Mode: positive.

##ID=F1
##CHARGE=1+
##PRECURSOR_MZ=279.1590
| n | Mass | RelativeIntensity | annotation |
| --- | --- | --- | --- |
| 1 | 109.1013 | 9 | C8H13+ (C8H10O4 lost) |
| 2 | 121.1021 | 9 |  |
| 3 | 149.0230 | 100 | C8H5O3+ (C8H18O lost) |
| 4 | 159.8104 | 8 |  |
| 5 | 261.2227 | 11 |  |
//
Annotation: Ion C16H23O4+, likely [M+H]+ of C16H22O4; structure open. Likely class: Benzene and substituted derivatives. Confidence 0.93. RT = 1060 s.
Ranked candidates for C16H22O4 [M+H]+: Dibutyl phthalate, CCCCOC(=O)c1ccccc1C(=O)OCCCC (30%); Diisobutyl phthalate, CC(C)COC(=O)c1ccccc1C(=O)OCC(C)C (5%); Octyl hydrogen phthalate, CCCCCCCCOC(=O)c1ccccc1C(=O)O (5%); not listed (60%)

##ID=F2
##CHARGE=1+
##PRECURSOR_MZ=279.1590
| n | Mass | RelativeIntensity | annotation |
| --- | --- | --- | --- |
| 1 | 92.0678 | 8 |  |
| 2 | 109.1014 | 11 | C8H13+ (C8H10O4 lost) |
| 3 | 137.0948 | 9 |  |
| 4 | 149.0232 | 100 | C8H5O3+ (C8H18O lost) |
| 5 | 198.0794 | 9 |  |
| 6 | 201.0472 | 15 |  |
| 7 | 265.9181 | 9 |  |
| 8 | 269.3040 | 9 |  |
| 9 | 276.0359 | 10 |  |
//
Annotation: Ion C16H23O4+, likely [M+H]+ of C16H22O4; structure open. Likely class: Benzene and substituted derivatives. Confidence 0.98. RT = 1124 s.
Ranked candidates for C16H22O4 [M+H]+: Dibutyl phthalate, CCCCOC(=O)c1ccccc1C(=O)OCCCC (35%); Octyl hydrogen phthalate, CCCCCCCCOC(=O)c1ccccc1C(=O)O (3%); not listed (62%)

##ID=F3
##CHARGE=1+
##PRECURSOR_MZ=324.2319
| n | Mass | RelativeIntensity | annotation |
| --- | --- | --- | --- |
| 1 | 95.0858 | 1 |  |
| 2 | 128.9533 | 1 |  |
| 3 | 212.1069 | 38 | C14H14NO+ (C8H16 lost) |
| 4 | 264.9879 | 3 |  |
| 5 | 268.1693 | 77 | C18H22NO+ (C4H8 lost) |
| 6 | 296.2928 | 1 |  |
| 7 | 324.2320 | 100 | precursor |
//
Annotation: Composition C22H30NO+; not identified further. Confidence 1.00. RT = 1139 s

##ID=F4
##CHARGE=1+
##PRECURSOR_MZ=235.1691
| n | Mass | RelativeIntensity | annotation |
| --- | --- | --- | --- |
| 1 | 95.0851 | 1 | C7H11+ (C8H12O2 lost) |
| 2 | 118.1227 | 3 |  |
| 3 | 119.0846 | 1 | C9H11+ (C6H12O2 lost) |
| 4 | 123.0440 | 3 | C7H7O2+ (C8H16 lost) |
| 5 | 123.0800 | 1 | C8H11O+ (C7H12O lost) |
| 6 | 128.9534 | 18 |  |
| 7 | 133.1010 | 1 | C10H13+ (C5H10O2 lost) |
| 8 | 135.0804 | 3 | C9H11O+ (C6H12O lost) |
| 9 | 137.0597 | 4 | C8H9O2+ (C7H14 lost) |
| 10 | 147.0803 | 1 | C10H11O+ (C5H12O lost) |
| 11 | 151.0752 | 6 | C9H11O2+ (C6H12 lost) |
| 12 | 151.1106 | 1 |  |
| 13 | 161.0964 | 2 | C11H13O+ (C4H10O lost) |
| 14 | 165.0911 | 6 | C10H13O2+ (C5H10 lost) |
| 15 | 175.1116 | 2 | C12H15O+ (C3H8O lost) |
| 16 | 179.1065 | 20 | C11H15O2+ (C4H8 lost) |
| 17 | 189.1626 | 1 |  |
| 18 | 193.0191 | 1 |  |
| 19 | 193.1223 | 3 | C12H17O2+ (C3H6 lost) |
| 20 | 207.1738 | 1 | C14H23O+ (CO lost) |
| 21 | 217.1580 | 2 | C15H21O+ (H2O lost) |
| 22 | 235.1691 | 100 | precursor |
//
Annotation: Ion C15H23O2+, likely [M+H]+ of C15H22O2; structure open. Confidence 0.90. RT = 1175 s

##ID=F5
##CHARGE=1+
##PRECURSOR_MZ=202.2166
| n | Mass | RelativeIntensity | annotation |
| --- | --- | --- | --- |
| 1 | 100.1121 | 1 |  |
| 2 | 128.9535 | 2 |  |
| 3 | 142.1589 | 41 | C9H20N+ (C3H8O lost) |
| 4 | 146.1541 | 2 |  |
| 5 | 184.2059 | 3 | C12H26N+ (H2O lost) |
| 6 | 202.2166 | 100 | precursor |
//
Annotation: Ion C12H28NO+, likely [M+H]+ of C12H27NO; structure open. Confidence 0.87. RT = 1202 s

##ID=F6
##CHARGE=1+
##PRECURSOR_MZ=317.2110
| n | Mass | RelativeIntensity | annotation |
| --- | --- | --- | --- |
| 1 | 96.9787 | 1 |  |
| 2 | 107.0489 | 1 | C7H7O+ |
| 3 | 109.1013 | 1 | C8H13+ |
| 4 | 135.0805 | 8 | C9H11O+ (C11H18O2 lost) |
| 5 | 149.0597 | 3 | C9H9O2+ (C11H20O lost) |
| 6 | 149.0960 | 2 | C10H13O+ (C10H16O2 lost) |
| 7 | 163.0756 | 2 | C10H11O2+ (C10H18O lost) |
| 8 | 177.0915 | 1 | C11H13O2+ (C9H16O lost) |
| 9 | 187.1119 | 1 | C13H15O+ (C7H14O2 lost) |
| 10 | 191.1066 | 15 | C12H15O2+ (C8H14O lost) |
| 11 | 205.1229 | 1 | C13H17O2+ (C7H12O lost) |
| 12 | 215.1063 | 1 | C14H15O2+ (C6H14O lost) |
| 13 | 215.1424 | 1 | C15H19O+ (C5H10O2 lost) |
| 14 | 219.0997 | 1 |  |
| 15 | 233.1177 | 1 | C14H17O3+ (C6H12 lost) |
| 16 | 271.2062 | 1 |  |
| 17 | 289.2167 | 1 | C19H29O2+ (CO lost) |
| 18 | 317.2109 | 100 | precursor |
//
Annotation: Composition C20H29O3+; not identified further. Confidence 0.99. RT = 1208 s

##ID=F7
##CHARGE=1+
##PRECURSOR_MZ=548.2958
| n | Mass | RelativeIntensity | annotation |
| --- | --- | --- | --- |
| 1 | 99.0240 | 3 |  |
| 2 | 128.9537 | 3 |  |
| 3 | 184.0515 | 2 |  |
| 4 | 189.9857 | 3 |  |
| 5 | 207.9981 | 25 | C3H8NNaO6P+ |
| 6 | 238.8466 | 2 |  |
| 7 | 259.7362 | 2 |  |
| 8 | 293.7927 | 3 |  |
| 9 | 341.3038 | 20 | C21H41O3+ |
| 10 | 356.8195 | 2 |  |
| 11 | 381.3196 | 2 |  |
| 12 | 443.2527 | 25 | C21H41NaO6P+ (C3H7NO3 lost) |
| 13 | 448.0653 | 2 |  |
| 14 | 461.2633 | 100 | C21H43NaO7P+ (C3H5NO2 lost) |
| 15 | 548.2958 | 34 | precursor |
//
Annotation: [M+Na]+ of LPS 18:0, C24H48NO9P. Confidence 0.90. RT = 1221 s

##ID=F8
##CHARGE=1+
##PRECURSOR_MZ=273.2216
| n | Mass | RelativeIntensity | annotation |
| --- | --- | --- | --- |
| 1 | 127.8873 | 1 |  |
| 2 | 128.9536 | 1 |  |
| 3 | 135.0802 | 3 | C9H11O+ (C10H18 lost) |
| 4 | 178.7827 | 1 |  |
| 5 | 185.1363 | 1 |  |
| 6 | 189.1276 | 2 | C13H17O+ (C6H12 lost) |
| 7 | 196.1115 | 2 |  |
| 8 | 199.1487 | 2 | C15H19+ (C4H10O lost) |
| 9 | 203.1447 | 1 |  |
| 10 | 217.1586 | 32 | C15H21O+ (C4H8 lost) |
| 11 | 229.1948 | 2 | C17H25+ (C2H4O lost) |
| 12 | 240.1604 | 1 |  |
| 13 | 245.2242 | 1 |  |
| 14 | 255.2106 | 8 | C19H27+ (H2O lost) |
| 15 | 273.2213 | 100 | precursor |
//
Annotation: Composition C19H29O+; not identified further. Confidence 0.99. RT = 1227 s

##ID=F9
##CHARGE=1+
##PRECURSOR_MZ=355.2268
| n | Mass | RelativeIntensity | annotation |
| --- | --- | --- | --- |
| 1 | 93.8850 | 4 |  |
| 2 | 103.0749 | 4 | C5H11O2+ |
| 3 | 108.0791 | 3 |  |
| 4 | 115.0253 | 2 |  |
| 5 | 117.8541 | 3 |  |
| 6 | 120.9839 | 2 |  |
| 7 | 128.9536 | 5 |  |
| 8 | 135.0804 | 58 | C9H11O+ |
| 9 | 149.0597 | 12 | C9H9O2+ |
| 10 | 151.0758 | 6 | C9H11O2+ |
| 11 | 162.9088 | 3 |  |
| 12 | 177.0909 | 5 | C11H13O2+ (C12H18O lost) |
| 13 | 215.1436 | 8 | C15H19O+ (C8H12O2 lost) |
| 14 | 226.8448 | 3 |  |
| 15 | 233.1535 | 65 | C15H21O2+ (C8H10O lost) |
| 16 | 261.0126 | 3 |  |
| 17 | 266.9995 | 6 |  |
| 18 | 269.9011 | 3 |  |
| 19 | 285.0096 | 15 |  |
| 20 | 299.1642 | 15 | C19H23O3+ (C4H8 lost) |
| 21 | 355.2267 | 100 | precursor |
//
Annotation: Ion C23H31O3+, likely [M+H]+ of C23H30O3; structure open. Confidence 0.94. RT = 1228 s

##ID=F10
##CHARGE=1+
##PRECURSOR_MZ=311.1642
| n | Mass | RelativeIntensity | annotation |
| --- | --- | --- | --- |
| 1 | 91.0537 | 2 |  |
| 2 | 95.0853 | 3 | C7H11+ |
| 3 | 97.1010 | 3 | C7H13+ |
| 4 | 109.1013 | 5 | C8H13+ |
| 5 | 111.1166 | 2 | C8H15+ |
| 6 | 123.1166 | 4 | C9H15+ (C11H8O3 lost) |
| 7 | 128.9533 | 7 |  |
| 8 | 135.0440 | 75 | C8H7O2+ methylenedioxybenzyl or methoxybenzoyl |
| 9 | 137.1320 | 2 | C10H17+ (C10H6O3 lost) |
| 10 | 149.1311 | 2 |  |
| 11 | 151.1476 | 4 |  |
| 12 | 161.0960 | 91 | C11H13O+ (C9H10O2 lost) |
| 13 | 163.1476 | 2 |  |
| 14 | 177.0545 | 10 | C10H9O3+ (C10H14 lost) |
| 15 | 202.9227 | 2 |  |
| 16 | 203.1060 | 4 | C13H15O2+ (C7H8O lost) |
| 17 | 252.2066 | 3 |  |
| 18 | 253.8899 | 8 |  |
| 19 | 255.1020 | 5 | C16H15O3+ (C4H8 lost) |
| 20 | 271.9021 | 2 |  |
| 21 | 293.2499 | 2 |  |
| 22 | 311.1639 | 100 | precursor |
//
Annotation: Neutral formula C20H22O3 ([M+H]+); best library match Avobenzone, SMILES COc1ccc(C(=O)CC(=O)c2ccc(C(C)(C)C)cc2)cc1. Compound class: Linear 1,3-diarylpropanoids. RT = 1231 s

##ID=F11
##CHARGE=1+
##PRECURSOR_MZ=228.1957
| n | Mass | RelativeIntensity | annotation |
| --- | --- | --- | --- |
| 1 | 93.0698 | 14 | C7H9+ (C6H17NO2 lost) |
| 2 | 95.0852 | 60 | C7H11+ (C6H15NO2 lost) |
| 3 | 97.1009 | 18 | C7H13+ (C6H13NO2 lost) |
| 4 | 109.1009 | 61 | C8H13+ (C5H13NO2 lost) |
| 5 | 111.0805 | 9 | C7H11O+ (C6H15NO lost) |
| 6 | 111.1158 | 9 | C8H15+ (C5H11NO2 lost) |
| 7 | 113.1169 | 6 |  |
| 8 | 114.9724 | 6 |  |
| 9 | 119.0854 | 15 | C9H11+ (C4H15NO2 lost) |
| 10 | 123.1161 | 10 | C9H15+ (C4H11NO2 lost) |
| 11 | 128.9534 | 8 |  |
| 12 | 133.1011 | 18 | C10H13+ (C3H13NO2 lost) |
| 13 | 135.1152 | 7 |  |
| 14 | 137.0963 | 14 |  |
| 15 | 149.1319 | 7 | C11H17+ (C2H9NO2 lost) |
| 16 | 151.1471 | 14 | C11H19+ (C2H7NO2 lost) |
| 17 | 156.9060 | 6 |  |
| 18 | 175.1477 | 100 | C13H19+ (2 H2O + NH3 lost) |
| 19 | 193.1585 | 62 | C13H21O+ (H2O + NH3 lost) |
| 20 | 210.1851 | 97 | C13H24NO+ (H2O lost) |
| 21 | 211.1690 | 29 | C13H23O2+ (NH3 lost) |
| 22 | 228.1952 | 91 | precursor |
//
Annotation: Composition C13H26NO2+; not identified further. Confidence 1.00. RT = 1272 s

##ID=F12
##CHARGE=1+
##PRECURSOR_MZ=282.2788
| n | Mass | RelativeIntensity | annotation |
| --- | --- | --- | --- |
| 1 | 93.0697 | 1 | C7H9+ (C11H27NO lost) |
| 2 | 95.0855 | 3 | C7H11+ (C11H25NO lost) |
| 3 | 97.1009 | 2 | C7H13+ (C11H23NO lost) |
| 4 | 107.0852 | 1 | C8H11+ (C10H25NO lost) |
| 5 | 109.1007 | 2 | C8H13+ (C10H23NO lost) |
| 6 | 121.1009 | 2 | C9H13+ (C9H23NO lost) |
| 7 | 135.1172 | 1 | C10H15+ (C8H21NO lost) |
| 8 | 151.8436 | 1 |  |
| 9 | 252.2687 | 14 | C17H34N+ (CH2O lost) |
| 10 | 264.2686 | 12 | C18H34N+ (H2O lost) |
| 11 | 265.2405 | 1 |  |
| 12 | 282.2792 | 100 | precursor |
//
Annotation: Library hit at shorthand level: SPB 18:1;O2 | C18H37NO2 | [M+H-H2O]+. RT = 1275 s

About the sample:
Species: Homo sapiens
Mass spectrometer: LTQ Orbitrap Velos
Study design: Primary human lung fibroblasts were infected with recombinant MERS coronavirus (icMERS-CoV) or mock-infected, and cells were collected over a 0 to 48 h time course for lipidomics. The design compares infected with time-matched mock cells, with five replicates per condition.
Method: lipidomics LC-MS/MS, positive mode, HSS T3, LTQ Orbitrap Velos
Material: primary lung fibroblasts
Treatment: mock infection (no virus)
Time: 24 h
Study: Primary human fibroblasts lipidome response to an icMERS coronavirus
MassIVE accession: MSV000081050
